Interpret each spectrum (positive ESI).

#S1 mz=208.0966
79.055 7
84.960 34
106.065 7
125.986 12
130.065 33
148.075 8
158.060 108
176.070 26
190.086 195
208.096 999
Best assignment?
Composition C11H14NO3+; not identified further. RT 165 s.
Peak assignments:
m/z 208.096 precursor
m/z 190.086 C11H12NO2+ loss of H2O
m/z 176.070 C10H10NO2+ loss of CH4O
m/z 158.060 C10H8NO+ loss of CH6O2
m/z 148.075 C9H10NO+ loss of C2H4O2
m/z 130.065 C9H8N+ loss of C2H6O3

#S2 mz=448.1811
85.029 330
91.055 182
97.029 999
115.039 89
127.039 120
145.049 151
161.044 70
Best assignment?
C19H30NO11+; most likely C19H26O11 as [M+NH4]+. No structure assigned. Likely class: Organooxygen compounds. RT 178 s.
Peak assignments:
m/z 161.044 C6H9O5+
m/z 145.049 C6H9O4+
m/z 127.039 C6H7O3+
m/z 115.039 C5H7O3+
m/z 97.029 C5H5O2+
m/z 91.055 C7H7+
m/z 85.029 C4H5O2+

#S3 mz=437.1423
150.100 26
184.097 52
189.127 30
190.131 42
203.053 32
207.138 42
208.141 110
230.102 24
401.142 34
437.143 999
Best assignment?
Not annotated. RT 184 s.

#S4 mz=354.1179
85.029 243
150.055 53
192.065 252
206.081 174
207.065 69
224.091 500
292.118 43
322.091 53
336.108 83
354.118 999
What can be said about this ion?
Composition C16H20NO8+; not identified further. RT 184 s.
Peak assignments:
m/z 354.118 precursor
m/z 336.108 C16H18NO7+ loss of H2O
m/z 292.118 C15H18NO5+ loss of CH2O3
m/z 224.091 C11H14NO4+ loss of C5H6O4
m/z 207.065 C11H11O4+ loss of C5H9NO4
m/z 206.081 C11H12NO3+ loss of C5H8O5
m/z 192.065 C10H10NO3+ loss of C6H10O5
m/z 150.055 C8H8NO2+
m/z 85.029 C4H5O2+

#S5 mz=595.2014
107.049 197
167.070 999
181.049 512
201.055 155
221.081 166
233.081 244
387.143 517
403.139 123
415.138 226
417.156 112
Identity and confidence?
Composition C28H35O14+; not identified further. Likely class: Lignan glycosides. RT 186 s.
Peak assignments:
m/z 417.156 C22H25O8+ loss of C6H10O6
m/z 403.139 C21H23O8+ loss of C7H12O6
m/z 387.143 C21H23O7+
m/z 233.081 C13H13O4+
m/z 221.081 C12H13O4+
m/z 201.055 C12H9O3+
m/z 181.049 C9H9O4+
m/z 167.070 C9H11O3+
m/z 107.049 C7H7O+

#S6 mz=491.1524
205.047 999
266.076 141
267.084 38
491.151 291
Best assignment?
C22H28NaO11+; most likely C22H28O11 as [M+Na]+. No structure assigned. RT 186 s.
Peak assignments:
m/z 491.151 precursor
m/z 266.076 C11H15NaO6+•
m/z 205.047 C9H10NaO4+
Chance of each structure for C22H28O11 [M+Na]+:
COc1cc(C(=O)C(CO)Oc2c(OC)cc(C(O)C(O)CO)cc2OC)cc(OC)c1O (in silico): 0.19
something else: 0.81

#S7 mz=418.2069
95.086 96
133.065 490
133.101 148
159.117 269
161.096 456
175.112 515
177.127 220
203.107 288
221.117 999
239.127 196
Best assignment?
C19H32NO9+; most likely C19H28O9 as [M+NH4]+. No structure assigned. RT 189 s.
Peak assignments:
m/z 239.127 C13H19O4+ loss of C6H13NO5
m/z 221.117 C13H17O3+ loss of C6H15NO6
m/z 203.107 C13H15O2+
m/z 177.127 C12H17O+
m/z 175.112 C12H15O+
m/z 161.096 C11H13O+
m/z 159.117 C12H15+
m/z 133.101 C10H13+
m/z 133.065 C9H9O+
m/z 95.086 C7H11+

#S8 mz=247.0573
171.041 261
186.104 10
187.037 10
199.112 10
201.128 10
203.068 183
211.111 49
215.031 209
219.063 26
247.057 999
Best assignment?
C11H12NaO5+; most likely C11H12O5 as [M+Na]+. No structure assigned. RT 192 s.
Peak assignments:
m/z 247.057 precursor
m/z 219.063 C10H12NaO4+ loss of CO
m/z 215.031 C10H8NaO4+ loss of CH4O
m/z 203.068 C10H12NaO3+ loss of CO2
m/z 171.041 C9H8NaO2+ loss of C2H4O3

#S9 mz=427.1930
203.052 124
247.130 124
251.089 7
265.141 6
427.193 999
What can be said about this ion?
Composition C19H32NaO9+; not identified further. RT 193 s.
Peak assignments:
m/z 427.193 precursor
m/z 265.141 C13H22NaO4+ loss of C6H10O5
m/z 251.089 C11H16NaO5+ loss of C8H16O4
m/z 247.130 C13H20NaO3+ loss of C6H12O6
m/z 203.052 C6H12NaO6+

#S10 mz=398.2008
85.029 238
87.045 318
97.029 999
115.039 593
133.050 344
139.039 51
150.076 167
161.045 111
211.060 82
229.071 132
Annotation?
C16H32NO10+; most likely C16H28O10 as [M+NH4]+. No structure assigned. RT 194 s.
Peak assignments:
m/z 211.060 C10H11O5+ loss of C6H21NO5
m/z 161.045 C6H9O5+
m/z 150.076 C5H12NO4+
m/z 139.039 C7H7O3+
m/z 133.050 C5H9O4+
m/z 115.039 C5H7O3+
m/z 97.029 C5H5O2+
m/z 87.045 C4H7O2+
m/z 85.029 C4H5O2+

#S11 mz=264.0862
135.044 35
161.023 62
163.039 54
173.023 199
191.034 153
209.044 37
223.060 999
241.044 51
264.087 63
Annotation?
Composition C13H14NO5+; not identified further. This ion alone may not settle the call. RT 197 s.
Peak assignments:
m/z 264.087 precursor
m/z 223.060 C11H11O5+ loss of C2H3N
m/z 191.034 C10H7O4+ loss of C3H7NO
m/z 163.039 C9H7O3+ loss of C4H7NO2
m/z 161.023 C9H5O3+ loss of C4H9NO2

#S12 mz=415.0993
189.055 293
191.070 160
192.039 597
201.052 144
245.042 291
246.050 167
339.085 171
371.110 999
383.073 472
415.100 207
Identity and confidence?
C19H20NaO9+; most likely C19H20O9 as [M+Na]+. No structure assigned. RT 205 s.
Peak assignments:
m/z 415.100 precursor
m/z 383.073 C18H16NaO8+ loss of CH4O
m/z 371.110 C18H20NaO7+ loss of CO2
m/z 339.085 C17H16NaO6+ loss of C2H4O3
m/z 246.050 C11H11NaO5+•
m/z 245.042 C11H10NaO5+ loss of C8H10O4
m/z 201.052 C10H10NaO3+
m/z 192.039 C8H9NaO4+•
m/z 189.055 C11H9O3+

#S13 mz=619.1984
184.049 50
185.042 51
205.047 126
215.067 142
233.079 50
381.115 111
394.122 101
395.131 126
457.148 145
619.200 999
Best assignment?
C28H36NaO14+; most likely C28H36O14 as [M+Na]+. No structure assigned. RT 206 s.
Peak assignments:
m/z 619.200 precursor
m/z 457.148 C22H26NaO9+ loss of C6H10O5
m/z 395.131 C17H24NaO9+
m/z 233.079 C11H14NaO4+
m/z 205.047 C9H10NaO4+
m/z 185.042 C6H10NaO5+
m/z 184.049 C10H9NaO2+•

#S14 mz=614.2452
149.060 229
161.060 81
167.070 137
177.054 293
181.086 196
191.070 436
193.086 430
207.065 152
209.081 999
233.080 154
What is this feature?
C28H40NO14+; most likely C28H36O14 as [M+NH4]+. No structure assigned. RT 206 s.
Peak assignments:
m/z 209.081 C11H13O4+
m/z 207.065 C11H11O4+
m/z 193.086 C11H13O3+
m/z 191.070 C11H11O3+
m/z 181.086 C10H13O3+
m/z 177.054 C10H9O3+
m/z 167.070 C9H11O3+
m/z 161.060 C10H9O2+
m/z 149.060 C9H9O2+

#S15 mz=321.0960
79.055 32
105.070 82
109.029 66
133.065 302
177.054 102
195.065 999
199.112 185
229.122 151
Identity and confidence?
Composition C16H17O7+; not identified further. RT 207 s.
Peak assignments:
m/z 199.112 C14H15O+ loss of C2H2O6
m/z 195.065 C10H11O4+ loss of C6H6O3
m/z 177.054 C10H9O3+ loss of C6H8O4
m/z 133.065 C9H9O+ loss of C7H8O6
m/z 109.029 C6H5O2+
m/z 105.070 C8H9+
Chance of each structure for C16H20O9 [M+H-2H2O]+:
Gentiopicroside, C=CC1C2=CCOC(=O)C2=COC1OC1OC(CO)C(O)C(O)C1O: 0.30
something else: 0.70

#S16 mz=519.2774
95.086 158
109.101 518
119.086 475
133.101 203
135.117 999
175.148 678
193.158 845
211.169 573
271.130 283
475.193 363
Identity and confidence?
C25H43O11+; most likely C25H42O11 as [M+H]+. No structure assigned. Likely class: Fatty Acyls. RT 209 s.
Peak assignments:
m/z 211.169 C13H23O2+
m/z 193.158 C13H21O+
m/z 175.148 C13H19+
m/z 135.117 C10H15+
m/z 133.101 C10H13+
m/z 119.086 C9H11+
m/z 109.101 C8H13+
m/z 95.086 C7H11+

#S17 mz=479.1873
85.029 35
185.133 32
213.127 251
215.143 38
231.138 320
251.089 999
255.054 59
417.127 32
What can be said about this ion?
Unknown. RT 209 s.

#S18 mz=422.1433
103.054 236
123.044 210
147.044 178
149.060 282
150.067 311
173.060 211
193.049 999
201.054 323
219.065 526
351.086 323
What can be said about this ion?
C20H24NO9+; most likely C20H20O9 as [M+NH4]+. No structure assigned. RT 212 s.
Peak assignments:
m/z 351.086 C20H15O6+ loss of H9NO3
m/z 219.065 C12H11O4+
m/z 201.054 C12H9O3+
m/z 193.049 C10H9O4+
m/z 173.060 C11H9O2+
m/z 150.067 C9H10O2+•
m/z 149.060 C9H9O2+
m/z 147.044 C9H7O2+
m/z 123.044 C7H7O2+
m/z 103.054 C8H7+
Chance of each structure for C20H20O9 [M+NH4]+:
COc1cc(C(O)C(Oc2ccc(C=CC(=O)O)cc2OC)C(=O)O)ccc1O (in silico): 0.18
something else: 0.82

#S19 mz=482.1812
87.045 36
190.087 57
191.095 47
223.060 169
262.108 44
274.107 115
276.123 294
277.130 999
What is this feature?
No confident match or formula. RT 212 s.

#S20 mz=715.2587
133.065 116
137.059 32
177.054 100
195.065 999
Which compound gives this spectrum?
Composition C36H43O15+; not identified further. RT 213 s.
Peak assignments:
m/z 195.065 C10H11O4+
m/z 177.054 C10H9O3+
m/z 133.065 C9H9O+

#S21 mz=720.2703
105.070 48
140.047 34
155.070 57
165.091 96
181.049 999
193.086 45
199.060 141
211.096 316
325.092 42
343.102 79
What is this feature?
Best formula C31H42O18 as [M+NH4]+; not identified further. RT 215 s.
Peak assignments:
m/z 343.102 C15H19O9+
m/z 325.092 C15H17O8+
m/z 211.096 C11H15O4+
m/z 199.060 C9H11O5+
m/z 193.086 C11H13O3+
m/z 181.049 C9H9O4+
m/z 165.091 C10H13O2+
m/z 155.070 C8H11O3+
m/z 105.070 C8H9+

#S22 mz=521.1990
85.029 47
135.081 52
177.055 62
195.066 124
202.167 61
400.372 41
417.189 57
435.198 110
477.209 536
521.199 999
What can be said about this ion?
Composition C24H34NaO11+; not identified further. RT 216 s.
Peak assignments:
m/z 521.199 precursor
m/z 477.209 C23H34NaO9+ loss of CO2
m/z 435.198 C21H32NaO8+ loss of C3H2O3
m/z 417.189 C21H30NaO7+ loss of C3H4O4
m/z 195.066 C10H11O4+
m/z 177.055 C10H9O3+
m/z 135.081 C9H11O+
m/z 85.029 C4H5O2+

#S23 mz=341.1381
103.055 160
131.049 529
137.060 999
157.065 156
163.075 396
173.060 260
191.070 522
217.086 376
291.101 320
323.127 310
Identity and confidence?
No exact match. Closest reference: Cyclovalone, COc1cc(C=C2CCCC(=Cc3ccc(O)c(OC)c3)C2=O)ccc1O ([M+H]+ 367.1540), shifted by -26.0157 (-C2H2). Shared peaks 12, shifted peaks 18. Formula C20H20O5, [M+H]+. The scaffold is a hypothesis. RT 222 s.
Peak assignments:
m/z 323.127 C20H19O4+ loss of H2O
m/z 291.101 C19H15O3+ loss of CH6O2
m/z 217.086 C13H13O3+ loss of C7H8O2
m/z 191.070 C11H11O3+ loss of C9H10O2
m/z 163.075 C10H11O2+ loss of C10H10O3
m/z 157.065 C11H9O+ loss of C9H12O4
m/z 137.060 C8H9O2+
m/z 131.049 C9H7O+
m/z 103.055 C8H7+

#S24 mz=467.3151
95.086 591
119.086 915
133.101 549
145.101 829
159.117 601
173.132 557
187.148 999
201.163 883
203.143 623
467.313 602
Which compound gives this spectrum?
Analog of Dysolenticin B (CC(C)=CC1C=C(C2CCC3(C)C4=CCC5C(C)(C)C(=O)CCC5(C)C4CCC23C)C(=O)O1); mass difference +15.9949, +O. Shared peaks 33, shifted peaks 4. That gives C30H42O4 ([M+H]+). The link is tentative. RT 222 s.
Peak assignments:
m/z 467.313 precursor
m/z 203.143 C14H19O+
m/z 201.163 C15H21+
m/z 187.148 C14H19+
m/z 173.132 C13H17+
m/z 159.117 C12H15+
m/z 145.101 C11H13+
m/z 133.101 C10H13+
m/z 119.086 C9H11+

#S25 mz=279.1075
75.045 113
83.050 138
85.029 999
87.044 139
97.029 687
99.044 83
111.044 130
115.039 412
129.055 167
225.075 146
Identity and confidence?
Composition C11H19O8+; not identified further. RT 225 s.
Peak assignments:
m/z 225.075 C11H13O5+ loss of 3 H2O
m/z 129.055 C6H9O3+ loss of C5H10O5
m/z 115.039 C5H7O3+ loss of C6H12O5
m/z 111.044 C6H7O2+ loss of C5H12O6
m/z 99.044 C5H7O2+ loss of C6H12O6
m/z 97.029 C5H5O2+ loss of C6H14O6
m/z 87.044 C4H7O2+ loss of C7H12O6
m/z 85.029 C4H5O2+ loss of C7H14O6
m/z 83.050 C5H7O+ loss of C6H12O7
m/z 75.045 C3H7O2+

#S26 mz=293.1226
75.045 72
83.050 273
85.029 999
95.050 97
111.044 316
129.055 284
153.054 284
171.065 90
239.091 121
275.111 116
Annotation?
Composition C12H21O8+; not identified further. RT 225 s.
Peak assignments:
m/z 239.091 C12H15O5+ loss of 3 H2O
m/z 171.065 C8H11O4+ loss of C4H10O4
m/z 153.054 C8H9O3+ loss of C4H12O5
m/z 129.055 C6H9O3+ loss of C6H12O5
m/z 111.044 C6H7O2+ loss of C6H14O6
m/z 95.050 C6H7O+ loss of C6H14O7
m/z 85.029 C4H5O2+
m/z 83.050 C5H7O+
m/z 75.045 C3H7O2+

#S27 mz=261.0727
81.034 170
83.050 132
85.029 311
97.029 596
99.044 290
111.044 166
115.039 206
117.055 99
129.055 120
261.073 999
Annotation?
Composition C12H14NaO5+; not identified further. This ion alone may not settle the call. RT 225 s.
Peak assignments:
m/z 261.073 precursor
m/z 129.055 C6H9O3+ loss of C6H5NaO2
m/z 117.055 C5H9O3+ loss of C7H5NaO2
m/z 115.039 C5H7O3+ loss of C7H7NaO2
m/z 111.044 C6H7O2+ loss of C6H7NaO3
m/z 99.044 C5H7O2+ loss of C7H7NaO3
m/z 97.029 C5H5O2+ loss of C7H9NaO3
m/z 85.029 C4H5O2+ loss of C8H9NaO3
m/z 83.050 C5H7O+ loss of C7H7NaO4
m/z 81.034 C5H5O+ loss of C7H9NaO4

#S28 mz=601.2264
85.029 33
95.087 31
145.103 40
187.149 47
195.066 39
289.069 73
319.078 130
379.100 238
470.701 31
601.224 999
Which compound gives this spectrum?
C29H38NaO12+; most likely C29H38O12 as [M+Na]+. No structure assigned. RT 229 s.
Peak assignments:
m/z 601.224 precursor
m/z 379.100 C16H20NaO9+
m/z 289.069 C13H14NaO6+
m/z 195.066 C10H11O4+
m/z 187.149 C14H19+
m/z 95.087 C7H11+
m/z 85.029 C4H5O2+

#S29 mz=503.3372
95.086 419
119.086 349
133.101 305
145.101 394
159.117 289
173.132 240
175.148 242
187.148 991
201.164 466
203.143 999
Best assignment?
C30H47O6+; most likely C30H46O6 as [M+H]+. No structure assigned. RT 230 s.
Peak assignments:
m/z 203.143 C14H19O+
m/z 201.164 C15H21+
m/z 187.148 C14H19+
m/z 175.148 C13H19+
m/z 173.132 C13H17+
m/z 159.117 C12H15+
m/z 145.101 C11H13+
m/z 133.101 C10H13+
m/z 119.086 C9H11+
m/z 95.086 C7H11+

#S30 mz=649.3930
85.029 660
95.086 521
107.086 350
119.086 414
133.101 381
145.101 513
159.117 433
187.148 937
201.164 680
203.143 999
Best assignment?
C36H57O10+; most likely C36H56O10 as [M+H]+. No structure assigned. RT 230 s.
Peak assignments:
m/z 203.143 C14H19O+
m/z 201.164 C15H21+
m/z 187.148 C14H19+
m/z 159.117 C12H15+
m/z 145.101 C11H13+
m/z 133.101 C10H13+
m/z 119.086 C9H11+
m/z 107.086 C8H11+
m/z 95.086 C7H11+
m/z 85.029 C4H5O2+

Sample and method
Organism or sample type: Stachytarpheta cayennensis
MS platform: Q Exactive
Preparation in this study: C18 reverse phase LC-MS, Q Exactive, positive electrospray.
Material: plant
Latitude and longitude as deposited: 21.64 N, 158.06 W
Method: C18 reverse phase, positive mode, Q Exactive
Extract: methanol-water (4:1)
Project: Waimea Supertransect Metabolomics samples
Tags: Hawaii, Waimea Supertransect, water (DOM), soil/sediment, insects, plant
